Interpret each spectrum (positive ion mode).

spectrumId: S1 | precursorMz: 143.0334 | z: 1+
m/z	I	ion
52.026	4
55.055	29	C4H7+
57.071	5
59.050	5	C3H7O+
60.045	5
61.008	4
69.034	5	C4H5O+
69.045	24
69.070	5
70.013	16
71.050	7
75.027	6
79.018	71	C5H3O+
81.070	6
83.050	6
83.086	26
85.065	18
88.024	23
96.081	4
97.029	36	C5H5O2+
97.065	8
97.102	48
98.061	5
125.023	100	C6H5O3+
125.096	8
143.034	70	precursor
Call: Likely formula C6H6O4 ([M+H]+, ion C6H7O4+). (p = 0.97). Retention 9.7 min.
Possible structures for C6H6O4 [M+H]+ (probability): 35% 5-hydroxymethyl-2-furancarboxylic acid, O=C(O)c1ccc(CO)o1; 65% not listed

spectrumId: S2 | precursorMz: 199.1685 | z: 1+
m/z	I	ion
55.055	3
55.935	2
67.055	3
69.034	3
69.070	100	C5H9+
72.045	3
74.097	47
81.070	4
83.086	3
88.076	2
95.086	4
96.961	19
100.076	11
108.092	2
111.117	48	C8H15+
112.121	2
114.972	10
117.935	3
117.960	12
121.102	4
128.951	17
135.945	10
153.127	3
158.153	17
158.961	3
163.147	3
Call: Likely formula C12H22O2 ([M+H]+, ion C12H23O2+). (p = 0.93). Retention 9.7 min.

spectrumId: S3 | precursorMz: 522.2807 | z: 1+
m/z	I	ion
55.055	3
67.055	18	C5H7+
69.070	9	C5H9+
79.055	5	C6H7+
81.070	25	C6H9+
83.086	8	C6H11+
88.040	7	C3H6NO2+
91.055	2
93.070	7	C7H9+
95.086	24	C7H11+
97.102	5	C7H13+
105.070	2
107.086	6	C8H11+
109.101	12	C8H13+
119.049	3
119.086	3
121.101	6	C9H13+
123.117	7	C9H15+
133.101	6	C10H13+
135.117	5	C10H15+
147.117	6	C11H15+
161.132	3
175.148	2
238.123	5	C16H16NO+
245.227	2
252.137	2
263.236	2
337.272	100	C21H37O3+
338.275	16
Call: Ion formula C24H45NO9P+; adduct and structure open. Likely class: Glycerophospholipids. (p = 0.99). Retention 9.7 min.

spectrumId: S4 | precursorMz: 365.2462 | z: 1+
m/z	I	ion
67.055	12	C5H7+
69.034	13	C4H5O+
69.070	13	C5H9+
81.070	39	C6H9+
83.049	15	C5H7O+
93.070	19	C7H9+
95.086	39	C7H11+
105.070	17	C8H9+
107.086	37	C8H11+
109.065	37	C7H9O+
109.101	100	C8H13+
119.085	32	C9H11+
121.101	17	C9H13+
131.085	11	C10H11+
133.101	15	C10H13+
135.080	18	C9H11O+
145.101	42	C11H13+
147.117	16	C11H15+
157.101	33	C12H13+
159.117	59	C12H15+
161.132	17	C12H17+
171.117	30	C13H15+
173.132	30	C13H17+
183.116	10	C14H15+
185.133	30	C14H17+
187.112	12	C13H15O+
197.132	17	C15H17+
199.112	16	C14H15O+
211.148	12	C16H19+
223.148	12	C17H19+
227.180	10	C17H23+
253.160	14	C18H21O+
263.178	15	C20H23+
281.189	16	C20H25O+
319.243	11	C24H31+
365.248	18	precursor
Call: Ion formula C25H33O2+; adduct and structure open. (p = 0.97). Retention 9.7 min.

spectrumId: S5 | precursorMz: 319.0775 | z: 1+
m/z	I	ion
75.027	3
113.060	2
127.054	8	C10H7+
128.062	2
143.049	9	C10H7O+
145.064	100	C10H9O+
146.068	4
149.095	2
155.060	18
191.016	11	C10H7O2S+
255.212	3
258.191	3
Call: Likely formula C20H14O2S ([M+H]+, ion C20H15O2S+). (p = 0.94). Retention 9.7 min.
Possible structures for C20H14O2S [M+H]+ (probability): 18% 2-naphthalen-2-ylsulfonylnaphthalene, O=S(=O)(c1ccc2ccccc2c1)c1ccc2ccccc2c1; 15% 1-naphthalen-1-ylsulfonylnaphthalene, O=S(=O)(c1cccc2ccccc12)c1cccc2ccccc12; 10% 2-naphthalen-1-ylsulfonylnaphthalene, O=S(=O)(c1ccc2ccccc2c1)c1cccc2ccccc12; 57% not listed

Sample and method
Organisms in the study include: Bacteria, Fungi
Acquired on: Q Exactive Plus
Preparation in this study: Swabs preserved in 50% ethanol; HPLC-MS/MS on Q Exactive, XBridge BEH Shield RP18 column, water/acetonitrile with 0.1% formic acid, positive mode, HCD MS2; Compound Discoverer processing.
Material: building material coupon swab
Setting: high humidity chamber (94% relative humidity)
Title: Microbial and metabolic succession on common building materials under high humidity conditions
